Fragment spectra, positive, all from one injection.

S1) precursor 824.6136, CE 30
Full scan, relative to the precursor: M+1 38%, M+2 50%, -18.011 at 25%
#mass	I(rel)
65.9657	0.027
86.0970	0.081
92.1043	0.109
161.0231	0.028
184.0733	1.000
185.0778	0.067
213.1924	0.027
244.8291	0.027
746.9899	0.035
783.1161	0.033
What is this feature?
The ion is C47H87NO8P+. Class: Glycerophospholipids. RT 3.1 min.
Peak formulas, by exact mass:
- 86.0970: C5H12N+
- 184.0733: C5H15NO4P+

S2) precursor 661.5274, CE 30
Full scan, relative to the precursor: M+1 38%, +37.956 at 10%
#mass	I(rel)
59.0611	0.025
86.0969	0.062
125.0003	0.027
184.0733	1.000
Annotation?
Ion C36H74N2O6P+, likely [M+H]+ of C36H73N2O6P; structure open. RT 2.6 min.
Peak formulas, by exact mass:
- 86.0969: C5H12N+
- 184.0733: C5H15NO4P+

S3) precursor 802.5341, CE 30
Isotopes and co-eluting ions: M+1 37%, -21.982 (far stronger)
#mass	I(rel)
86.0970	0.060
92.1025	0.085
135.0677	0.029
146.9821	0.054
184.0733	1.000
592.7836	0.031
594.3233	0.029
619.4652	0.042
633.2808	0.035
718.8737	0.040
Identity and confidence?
The ion is C44H78NNaO8P+. Class: Glycerophospholipids. This ion alone may not settle the call. RT 2.8 min.
Peak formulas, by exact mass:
- 86.0970: C5H12N+
- 146.9821: C2H5NaO4P+

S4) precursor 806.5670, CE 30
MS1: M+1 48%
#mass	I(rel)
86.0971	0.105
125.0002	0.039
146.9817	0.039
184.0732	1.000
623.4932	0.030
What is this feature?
[M+H]+ of PC 38:6, C46H80NO8P. RT 2.9 min.
Peak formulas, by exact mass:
- 86.0971: C5H12N+
- 184.0732: C5H15NO4P+

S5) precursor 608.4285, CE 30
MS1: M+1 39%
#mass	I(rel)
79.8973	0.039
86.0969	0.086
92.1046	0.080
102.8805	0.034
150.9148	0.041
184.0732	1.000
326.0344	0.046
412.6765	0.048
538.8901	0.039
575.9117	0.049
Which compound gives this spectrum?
[M+H]+ of PC 23:0, C31H62NO8P. RT 2.3 min.
Peak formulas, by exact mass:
- 86.0969: C5H12N+
- 184.0732: C5H15NO4P+

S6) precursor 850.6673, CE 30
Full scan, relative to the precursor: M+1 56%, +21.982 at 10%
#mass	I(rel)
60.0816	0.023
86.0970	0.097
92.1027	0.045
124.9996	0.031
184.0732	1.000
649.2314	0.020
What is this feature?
[M+H]+ of PC O-42:5, C50H92NO7P (rule-based lipid annotation). Only the total of carbons and double bonds is known. RT 3.2 min.
Peak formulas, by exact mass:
- 86.0970: C5H12N+
- 184.0732: C5H15NO4P+

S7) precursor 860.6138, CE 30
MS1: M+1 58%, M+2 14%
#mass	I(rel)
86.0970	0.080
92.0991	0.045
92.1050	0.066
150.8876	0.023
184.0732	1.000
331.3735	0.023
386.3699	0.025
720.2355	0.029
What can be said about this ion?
PC 42:7, C50H86NO8P, [M+H]+; phosphatidylcholine by its class-specific fragments. RT 3.0 min.
Peak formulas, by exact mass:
- 86.0970: C5H12N+
- 184.0732: C5H15NO4P+

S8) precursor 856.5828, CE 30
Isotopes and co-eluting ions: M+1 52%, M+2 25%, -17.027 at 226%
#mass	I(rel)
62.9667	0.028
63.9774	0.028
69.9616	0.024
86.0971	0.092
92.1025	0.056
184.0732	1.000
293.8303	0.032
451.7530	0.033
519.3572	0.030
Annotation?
The ion is C48H84NNaO8P+. Class: Glycerophospholipids. This ion alone may not settle the call. RT 2.9 min.
Peak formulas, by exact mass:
- 86.0971: C5H12N+

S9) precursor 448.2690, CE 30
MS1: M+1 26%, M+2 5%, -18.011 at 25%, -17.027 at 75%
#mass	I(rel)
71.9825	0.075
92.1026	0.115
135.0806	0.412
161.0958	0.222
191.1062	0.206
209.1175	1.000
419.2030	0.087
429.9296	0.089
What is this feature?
The ion is C25H38NO6+. This ion alone may not settle the call. RT 3.9 min.
Peak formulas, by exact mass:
- 135.0806: C9H11O+
- 161.0958: C11H13O+
- 209.1175: C12H17O3+

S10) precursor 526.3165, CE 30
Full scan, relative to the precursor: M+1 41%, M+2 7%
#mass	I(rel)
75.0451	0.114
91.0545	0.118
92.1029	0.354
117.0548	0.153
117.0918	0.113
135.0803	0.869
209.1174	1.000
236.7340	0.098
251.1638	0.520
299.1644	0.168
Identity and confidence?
Ion C31H44NO6+, likely [M+NH4]+ of C31H40O6; structure open. RT 3.7 min.
Chance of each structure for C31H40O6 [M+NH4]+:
- CC(C)OCC(O)COc1ccc(C(C)(C)c2ccc(OCC(O)COCc3ccccc3)cc2)cc1 (in silico), p=21%
- not listed, p=79%
Peak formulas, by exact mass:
- 75.0451: C3H7O2+
- 91.0545: C7H7+
- 117.0548: C5H9O3+
- 117.0918: C6H13O2+
- 135.0803: C9H11O+
- 209.1174: C12H17O3+
- 299.1644: C19H23O3+

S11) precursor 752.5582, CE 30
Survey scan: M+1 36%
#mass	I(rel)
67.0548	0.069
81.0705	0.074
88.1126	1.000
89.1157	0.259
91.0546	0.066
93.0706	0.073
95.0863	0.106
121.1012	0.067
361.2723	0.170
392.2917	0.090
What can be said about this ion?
The ion is C43H79NO7P+. Class: Glycerophospholipids. RT 3.2 min.
Peak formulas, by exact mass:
- 67.0548: C5H7+
- 81.0705: C6H9+
- 88.1126: C5H14N+
- 91.0546: C7H7+
- 93.0706: C7H9+
- 95.0863: C7H11+
- 121.1012: C9H13+

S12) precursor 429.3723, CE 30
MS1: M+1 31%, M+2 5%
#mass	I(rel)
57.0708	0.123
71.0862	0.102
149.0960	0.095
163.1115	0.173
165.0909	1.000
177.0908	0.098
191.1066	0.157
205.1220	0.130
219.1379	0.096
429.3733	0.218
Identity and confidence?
The ion is C29H49O2+. Class: Prenol lipids. RT 2.8 min.
Chance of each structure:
- Cc1c(C)c2c(c(C)c1O)C=CC(C)(CCCC(C)CCCC(C)CCCC(C)C)O2 as [M+H]+, p=12%
- Tocopherylquinone, CC1=C(C)C(=O)C(CCC(C)(O)CCCC(C)CCCC(C)CCCC(C)C)=C(C)C1=O as [M+H-H2O]+, p=9%
- Cc1c(C)c2c(c(C)c1O)CCC(C)(CCCC(C)CCCC(C)CCCC(C)(C)O)O2 as [M+H-H2O]+, p=4%
- 13-hydroxy-alpha-tocopherol, Cc1c(C)c2c(c(C)c1O)CCC(C)(CCCC(C)CCCC(C)CCCC(C)CO)O2 as [M+H-H2O]+, p=3%
- not listed, p=72%
Peak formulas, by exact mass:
- 57.0708: C4H9+
- 71.0862: C5H11+
- 149.0960: C10H13O+
- 163.1115: C11H15O+
- 165.0909: C10H13O2+
- 177.0908: C11H13O2+
- 191.1066: C12H15O2+
- 219.1379: C14H19O2+
- 429.3733: precursor

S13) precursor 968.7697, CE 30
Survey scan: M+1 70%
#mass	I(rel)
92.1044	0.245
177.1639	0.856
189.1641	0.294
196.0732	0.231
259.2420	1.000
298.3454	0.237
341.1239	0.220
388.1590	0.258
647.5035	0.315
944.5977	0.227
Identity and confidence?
Lipid: TG 60:12 (C63H98O6, [M+NH4]+). Sum composition; the individual chains are not resolved. RT 3.8 min.
Peak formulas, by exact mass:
- 177.1639: C13H21+
- 189.1641: C14H21+
- 196.0732: C10H12O4+•
- 259.2420: C19H31+
- 647.5035: C43H67O4+

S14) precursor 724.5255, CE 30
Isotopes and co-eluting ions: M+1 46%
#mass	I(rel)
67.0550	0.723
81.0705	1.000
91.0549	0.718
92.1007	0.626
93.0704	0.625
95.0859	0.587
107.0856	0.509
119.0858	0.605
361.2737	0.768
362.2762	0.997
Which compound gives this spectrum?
The ion is C41H75NO7P+. RT 3.0 min.
Peak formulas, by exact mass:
- 67.0550: C5H7+
- 81.0705: C6H9+
- 91.0549: C7H7+
- 93.0704: C7H9+
- 95.0859: C7H11+
- 107.0856: C8H11+
- 119.0858: C9H11+

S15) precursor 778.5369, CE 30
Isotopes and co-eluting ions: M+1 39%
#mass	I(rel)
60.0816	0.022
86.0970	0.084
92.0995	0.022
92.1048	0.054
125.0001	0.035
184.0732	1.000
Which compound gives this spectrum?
Lipid: PC 36:6 (C44H76NO8P, [M+H]+). RT 2.8 min.
Peak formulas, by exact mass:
- 86.0970: C5H12N+
- 184.0732: C5H15NO4P+

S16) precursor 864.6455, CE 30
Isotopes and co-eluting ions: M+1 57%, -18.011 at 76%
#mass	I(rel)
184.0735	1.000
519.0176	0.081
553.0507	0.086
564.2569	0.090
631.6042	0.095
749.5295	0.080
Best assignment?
[M+H]+ of PC 42:5, C50H90NO8P (rule-based lipid annotation). RT 3.1 min.
Peak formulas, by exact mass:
- 184.0735: C5H15NO4P+
- 631.6042: C42H79O3+

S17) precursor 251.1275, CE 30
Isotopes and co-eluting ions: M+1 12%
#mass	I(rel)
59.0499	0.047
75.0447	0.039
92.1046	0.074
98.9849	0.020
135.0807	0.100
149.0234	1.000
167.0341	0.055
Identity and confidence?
Ion C14H19O4+, likely [M+H]+ of C14H18O4; structure open. Class: Benzene and substituted derivatives. RT 2.5 min.
Chance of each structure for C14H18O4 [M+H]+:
- Diisopropyl phthalate, CC(C)OC(=O)c1ccccc1C(=O)OC(C)C, p=17%
- Dipropyl phthalate, CCCOC(=O)c1ccccc1C(=O)OCCC, p=7%
- not listed, p=76%
Peak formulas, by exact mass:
- 59.0499: C3H7O+
- 135.0807: C9H11O+
- 149.0234: C8H5O3+
- 167.0341: C8H7O4+ (loss of C6H12)

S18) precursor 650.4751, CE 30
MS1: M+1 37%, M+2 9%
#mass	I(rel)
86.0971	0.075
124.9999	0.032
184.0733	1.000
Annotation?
PC 26:0, C34H68NO8P, [M+H]+; phosphatidylcholine by its class-specific fragments. RT 2.6 min.
Peak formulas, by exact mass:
- 86.0971: C5H12N+
- 184.0733: C5H15NO4P+

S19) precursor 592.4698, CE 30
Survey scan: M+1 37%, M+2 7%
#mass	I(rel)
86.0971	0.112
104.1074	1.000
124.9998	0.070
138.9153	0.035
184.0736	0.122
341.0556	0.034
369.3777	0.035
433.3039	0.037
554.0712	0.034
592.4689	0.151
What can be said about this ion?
[M+H]+ of LPC O-24:1, C32H66NO6P. RT 2.6 min.
Peak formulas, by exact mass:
- 86.0971: C5H12N+
- 104.1074: C5H14NO+
- 124.9998: C2H6O4P+
- 184.0736: C5H15NO4P+
- 592.4689: precursor

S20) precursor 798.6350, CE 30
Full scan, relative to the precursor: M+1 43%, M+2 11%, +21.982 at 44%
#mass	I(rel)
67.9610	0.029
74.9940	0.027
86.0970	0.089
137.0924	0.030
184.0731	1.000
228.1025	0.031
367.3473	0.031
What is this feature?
Level 3: PC O-38:3 | C46H88NO7P | [M+H]+. RT 3.2 min.
Peak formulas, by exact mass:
- 86.0970: C5H12N+
- 184.0731: C5H15NO4P+

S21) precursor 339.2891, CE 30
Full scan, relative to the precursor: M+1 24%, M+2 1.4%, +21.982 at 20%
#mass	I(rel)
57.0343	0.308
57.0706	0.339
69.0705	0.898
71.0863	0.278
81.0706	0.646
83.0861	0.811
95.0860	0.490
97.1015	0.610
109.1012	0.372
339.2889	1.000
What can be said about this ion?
The ion is C21H39O3+. Class: Glycerolipids. RT 2.7 min.
Peak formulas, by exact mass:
- 57.0343: C3H5O+
- 57.0706: C4H9+
- 69.0705: C5H9+
- 71.0863: C5H11+
- 81.0706: C6H9+
- 83.0861: C6H11+
- 95.0860: C7H11+
- 97.1015: C7H13+
- 109.1012: C8H13+
- 339.2889: precursor

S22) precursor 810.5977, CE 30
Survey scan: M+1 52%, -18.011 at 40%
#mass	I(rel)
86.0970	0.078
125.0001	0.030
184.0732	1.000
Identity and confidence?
Ion C46H85NO8P+, likely [M+H]+ of C46H84NO8P; structure open. Class: Glycerophospholipids. RT 3.0 min.
Peak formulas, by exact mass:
- 86.0970: C5H12N+
- 184.0732: C5H15NO4P+

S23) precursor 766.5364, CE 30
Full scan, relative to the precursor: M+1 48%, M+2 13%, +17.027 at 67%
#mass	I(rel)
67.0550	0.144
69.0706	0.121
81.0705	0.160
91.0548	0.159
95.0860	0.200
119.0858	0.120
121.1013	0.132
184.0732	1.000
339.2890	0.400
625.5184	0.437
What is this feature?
The ion is C43H77NO8P+. Class: Glycerophospholipids. RT 3.0 min.
Peak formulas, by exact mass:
- 67.0550: C5H7+
- 69.0706: C5H9+
- 81.0705: C6H9+
- 91.0548: C7H7+
- 95.0860: C7H11+
- 119.0858: C9H11+
- 121.1013: C9H13+
- 184.0732: C5H15NO4P+

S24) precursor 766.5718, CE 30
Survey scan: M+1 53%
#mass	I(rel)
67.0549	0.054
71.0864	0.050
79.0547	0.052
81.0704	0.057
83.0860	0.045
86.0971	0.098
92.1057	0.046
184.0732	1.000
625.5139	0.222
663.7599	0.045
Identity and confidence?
Level 3: PC O-36:5 | C44H80NO7P | [M+H]+. RT 2.9 min.
Peak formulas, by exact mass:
- 67.0549: C5H7+
- 71.0864: C5H11+
- 79.0547: C6H7+
- 81.0704: C6H9+
- 83.0860: C6H11+
- 86.0971: C5H12N+
- 184.0732: C5H15NO4P+

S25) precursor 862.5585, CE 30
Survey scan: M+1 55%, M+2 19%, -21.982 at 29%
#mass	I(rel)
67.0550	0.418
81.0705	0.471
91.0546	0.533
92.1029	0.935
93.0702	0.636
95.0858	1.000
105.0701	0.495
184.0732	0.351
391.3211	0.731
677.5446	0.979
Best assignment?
[M+H]+ of PS 42:7, C48H80NO10P. RT 2.8 min.
Peak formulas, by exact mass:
- 67.0550: C5H7+
- 81.0705: C6H9+
- 91.0546: C7H7+
- 93.0702: C7H9+
- 95.0858: C7H11+
- 105.0701: C8H9+
- 184.0732: C5H15NO4P+
- 391.3211: C25H43O3+

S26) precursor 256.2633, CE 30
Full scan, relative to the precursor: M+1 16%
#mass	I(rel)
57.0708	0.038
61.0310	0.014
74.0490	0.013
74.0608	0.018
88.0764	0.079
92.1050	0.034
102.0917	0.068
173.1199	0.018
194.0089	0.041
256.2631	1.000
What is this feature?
Ion C16H34NO+, likely [M+H]+ of C16H33NO; structure open. RT 4.0 min.
Chance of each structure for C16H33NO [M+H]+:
- Palmitamide, CCCCCCCCCCCCCCCC(N)=O, p=30%
- not listed, p=70%
Peak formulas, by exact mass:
- 57.0708: C4H9+
- 74.0608: C3H8NO+
- 88.0764: C4H10NO+
- 102.0917: C5H12NO+
- 256.2631: precursor

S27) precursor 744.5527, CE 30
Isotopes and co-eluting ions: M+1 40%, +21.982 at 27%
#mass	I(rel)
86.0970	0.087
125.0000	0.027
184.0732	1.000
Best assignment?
The ion is C41H79NO8P+. Class: Glycerophospholipids. RT 2.8 min.
Peak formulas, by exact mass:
- 86.0970: C5H12N+
- 184.0732: C5H15NO4P+

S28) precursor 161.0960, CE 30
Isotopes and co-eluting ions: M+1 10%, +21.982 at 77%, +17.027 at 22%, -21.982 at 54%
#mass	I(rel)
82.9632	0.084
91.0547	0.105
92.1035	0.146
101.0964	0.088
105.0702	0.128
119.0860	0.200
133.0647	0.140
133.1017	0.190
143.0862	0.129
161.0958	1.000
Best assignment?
The ion is C11H13O+. RT 3.9 min.
Chance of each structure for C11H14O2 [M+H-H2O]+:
- 1-phenylethyl propionate, CCC(=O)OC(C)c1ccccc1, p=30%
- 3-(4-ethylphenyl)propanoic Acid, CCc1ccc(CCC(=O)O)cc1, p=15%
- not listed, p=55%
Peak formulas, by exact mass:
- 91.0547: C7H7+ (loss of C4H6O)
- 105.0702: C8H9+ (loss of C3H4O)
- 119.0860: C9H11+ (loss of C2H2O)
- 133.0647: C9H9O+ (loss of C2H4)
- 133.1017: C10H13+ (loss of CO)
- 143.0862: C11H11+ (loss of H2O)
- 161.0958: precursor

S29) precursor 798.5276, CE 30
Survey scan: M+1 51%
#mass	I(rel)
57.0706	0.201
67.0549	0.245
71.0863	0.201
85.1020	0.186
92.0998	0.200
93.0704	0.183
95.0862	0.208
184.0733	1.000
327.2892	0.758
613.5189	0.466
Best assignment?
Fragments are those of a phosphatidylserine. Mass fits PS 37:4, C43H76NO10P, as [M+H]+. RT 2.7 min.
Peak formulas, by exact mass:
- 57.0706: C4H9+
- 67.0549: C5H7+
- 71.0863: C5H11+
- 85.1020: C6H13+
- 93.0704: C7H9+
- 95.0862: C7H11+

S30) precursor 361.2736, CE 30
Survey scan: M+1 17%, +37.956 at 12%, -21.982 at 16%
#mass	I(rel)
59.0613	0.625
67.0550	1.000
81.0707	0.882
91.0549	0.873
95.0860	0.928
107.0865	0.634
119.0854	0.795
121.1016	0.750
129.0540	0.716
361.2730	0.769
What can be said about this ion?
The ion is C23H37O3+. RT 2.5 min.
Chance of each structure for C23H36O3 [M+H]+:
- O-Arachidonoyl Glycidol, CCCCCC=CCC=CCC=CCC=CCCCC(=O)OCC1CO1, p=20%
- Drostanolone propionate, CCC(=O)OC1CCC2C3CCC4CC(=O)C(C)CC4(C)C3CCC12C, p=5%
- not listed, p=75%
Peak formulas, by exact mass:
- 67.0550: C5H7+
- 81.0707: C6H9+
- 91.0549: C7H7+
- 95.0860: C7H11+
- 107.0865: C8H11+
- 119.0854: C9H11+
- 121.1016: C9H13+
- 361.2730: precursor

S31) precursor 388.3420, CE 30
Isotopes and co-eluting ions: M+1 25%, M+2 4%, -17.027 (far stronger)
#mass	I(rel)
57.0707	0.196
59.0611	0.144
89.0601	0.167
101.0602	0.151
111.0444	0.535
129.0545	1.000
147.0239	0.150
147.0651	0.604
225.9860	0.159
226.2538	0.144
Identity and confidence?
[M+NH4]+ of C22H42O4: Di(2-ethylhexyl) adipate, CCCCC(CC)COC(=O)CCCCC(=O)OCC(CC)CCCC. Class: Fatty Acyls. RT 2.5 min.
Chance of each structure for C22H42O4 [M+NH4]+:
- Di(2-ethylhexyl) adipate, CCCCC(CC)COC(=O)CCCCC(=O)OCC(CC)CCCC, p=91%
- not listed, p=9%
Peak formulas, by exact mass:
- 57.0707: C4H9+ (piece *CCCC)
- 101.0602: C5H9O2+
- 111.0444: C6H7O2+
- 129.0545: C6H9O3+
- 147.0651: C6H11O4+
- 226.2538: C15H32N+

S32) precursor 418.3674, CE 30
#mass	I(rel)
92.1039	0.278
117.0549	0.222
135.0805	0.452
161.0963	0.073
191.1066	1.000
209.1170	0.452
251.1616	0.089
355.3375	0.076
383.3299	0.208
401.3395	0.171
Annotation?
The ion is C27H48NO2+. This ion alone may not settle the call. RT 2.5 min.
Peak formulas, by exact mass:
- 135.0805: C9H11O+
- 161.0963: C11H13O+
- 191.1066: C12H15O2+
- 355.3375: C26H43+ (loss of CH5NO2)

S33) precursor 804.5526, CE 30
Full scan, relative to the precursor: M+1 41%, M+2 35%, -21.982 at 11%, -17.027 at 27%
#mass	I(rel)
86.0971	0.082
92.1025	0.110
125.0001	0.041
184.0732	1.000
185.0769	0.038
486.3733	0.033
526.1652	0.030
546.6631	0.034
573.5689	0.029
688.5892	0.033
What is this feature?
[M+H]+ of PC 38:7, C46H78NO8P (rule-based lipid annotation). Only the total of carbons and double bonds is known. RT 2.8 min.
Peak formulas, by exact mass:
- 86.0971: C5H12N+
- 125.0001: C2H6O4P+
- 184.0732: C5H15NO4P+

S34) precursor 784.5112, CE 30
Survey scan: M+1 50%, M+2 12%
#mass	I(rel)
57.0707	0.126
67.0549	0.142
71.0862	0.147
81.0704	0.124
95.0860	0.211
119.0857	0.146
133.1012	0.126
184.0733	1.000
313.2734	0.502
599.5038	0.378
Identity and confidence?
Level 3: PS 36:4 | C42H74NO10P | [M+H]+. Only the total of carbons and double bonds is known. RT 2.7 min.
Peak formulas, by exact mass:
- 57.0707: C4H9+
- 67.0549: C5H7+
- 71.0862: C5H11+
- 81.0704: C6H9+
- 95.0860: C7H11+
- 119.0857: C9H11+
- 133.1012: C10H13+
- 599.5038: C39H67O4+

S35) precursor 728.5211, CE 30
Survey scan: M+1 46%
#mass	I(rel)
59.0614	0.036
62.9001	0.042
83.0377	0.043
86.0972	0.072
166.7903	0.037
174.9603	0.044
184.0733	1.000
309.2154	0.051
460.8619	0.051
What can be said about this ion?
The ion is C38H76NNaO8P+. Class: Glycerophospholipids. This ion alone may not settle the call. RT 2.8 min.
Peak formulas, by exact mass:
- 86.0972: C5H12N+

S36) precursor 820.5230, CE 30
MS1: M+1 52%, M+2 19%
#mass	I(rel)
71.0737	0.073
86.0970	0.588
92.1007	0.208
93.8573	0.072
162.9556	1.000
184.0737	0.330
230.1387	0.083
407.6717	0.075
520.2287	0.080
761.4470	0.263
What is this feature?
The ion is C42H81KNNaO8P+. This ion alone may not settle the call. RT 2.9 min.
Peak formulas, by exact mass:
- 86.0970: C5H12N+
- 230.1387: C11H20NO4+

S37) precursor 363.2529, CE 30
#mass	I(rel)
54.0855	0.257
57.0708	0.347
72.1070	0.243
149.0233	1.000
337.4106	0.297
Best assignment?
The ion is C22H35O4+. Class: Benzene and substituted derivatives. RT 3.8 min.
Chance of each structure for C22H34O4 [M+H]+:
- Diisoheptyl phthalate, CC(C)CCCCOC(=O)c1ccccc1C(=O)OCCCCC(C)C, p=30%
- Diheptyl phthalate, CCCCCCCOC(=O)c1ccccc1C(=O)OCCCCCCC, p=14%
- 2-(12-methyltridecoxycarbonyl)benzoic acid, CC(C)CCCCCCCCCCCOC(=O)c1ccccc1C(=O)O, p=3%
- not listed, p=53%
Peak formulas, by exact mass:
- 57.0708: C4H9+
- 149.0233: C8H5O3+

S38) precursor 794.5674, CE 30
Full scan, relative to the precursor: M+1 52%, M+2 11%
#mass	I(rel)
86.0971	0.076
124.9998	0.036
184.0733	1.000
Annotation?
The ion is C45H81NO8P+. RT 2.9 min.
Peak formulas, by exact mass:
- 86.0971: C5H12N+
- 184.0733: C5H15NO4P+

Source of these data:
Organism or sample type: Homo sapiens
Mass spectrometer: Thermo Q Exactive Orbitrap
Study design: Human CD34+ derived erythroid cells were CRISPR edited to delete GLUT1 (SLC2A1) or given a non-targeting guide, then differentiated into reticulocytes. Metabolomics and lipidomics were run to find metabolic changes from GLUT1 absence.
Sample: material: cultured CD34+-derived reticulocytes; method: lipidomics, positive mode; extract: MeOH:MeCN:H2O (5:3:2)
Dataset: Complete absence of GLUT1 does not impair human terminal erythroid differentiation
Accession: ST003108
